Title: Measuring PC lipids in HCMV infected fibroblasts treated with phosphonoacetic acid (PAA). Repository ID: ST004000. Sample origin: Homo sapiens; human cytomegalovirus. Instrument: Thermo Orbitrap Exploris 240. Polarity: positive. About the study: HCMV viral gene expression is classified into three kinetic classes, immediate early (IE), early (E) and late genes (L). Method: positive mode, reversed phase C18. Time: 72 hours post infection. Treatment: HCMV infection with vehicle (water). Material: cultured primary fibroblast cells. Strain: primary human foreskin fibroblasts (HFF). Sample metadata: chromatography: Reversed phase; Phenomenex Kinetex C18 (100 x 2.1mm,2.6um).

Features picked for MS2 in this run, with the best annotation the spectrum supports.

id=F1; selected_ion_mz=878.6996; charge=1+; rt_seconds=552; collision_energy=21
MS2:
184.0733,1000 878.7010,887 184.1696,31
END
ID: Level 3: PC O-44:5 | C52H96NO7P | [M+H]+. Sum composition; the individual chains are not resolved.
Assigned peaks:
  184.0733 C5H15NO4P+
  878.7010 C52H97NO7P+ (precursor)

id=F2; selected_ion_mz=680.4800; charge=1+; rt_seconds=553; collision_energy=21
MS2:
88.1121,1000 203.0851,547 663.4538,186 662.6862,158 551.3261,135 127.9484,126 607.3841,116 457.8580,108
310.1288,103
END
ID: The ion is C42H67NO4P+. Another ion of the same compound would help confirm this. Confidence 0.93.
Assigned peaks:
  203.0851 C16H11+
  663.4538 C42H64O4P+ (loss of NH3)

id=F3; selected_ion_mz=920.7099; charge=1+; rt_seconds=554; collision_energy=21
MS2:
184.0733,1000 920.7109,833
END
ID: Fragments are those of a phosphatidylcholine. Mass fits PC 46:5, C54H98NO8P, as [M+H]+.
Assigned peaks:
  184.0733 C5H15NO4P+
  920.7109 C54H99NO8P+ (precursor)

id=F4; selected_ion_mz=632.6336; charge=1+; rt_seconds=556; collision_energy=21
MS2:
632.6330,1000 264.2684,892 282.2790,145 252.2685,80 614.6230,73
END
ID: The ion is C42H82NO2+. Likely class: Sphingolipids. Confidence 1.00.
Assigned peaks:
  252.2685 C17H34N+
  264.2684 C18H34N+
  282.2790 C18H36NO+
  614.6230 C42H80NO+ (loss of H2O)
  632.6330 C42H82NO2+ (precursor)

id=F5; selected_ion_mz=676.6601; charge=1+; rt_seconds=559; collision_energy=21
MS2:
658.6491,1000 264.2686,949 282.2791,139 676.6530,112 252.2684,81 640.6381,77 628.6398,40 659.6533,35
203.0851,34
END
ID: Lipid: Cer 18:1;O2/26:1 (C44H85NO3, [M+H]+).
Assigned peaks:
  252.2684 C17H34N+
  264.2686 C18H34N+
  282.2791 C18H36NO+
  628.6398 C43H82NO+ (loss of CH4O2)
  640.6381 C44H82NO+ (loss of 2 H2O)
  658.6491 C44H84NO2+ (loss of H2O)
  676.6530 C44H86NO3+ (precursor)
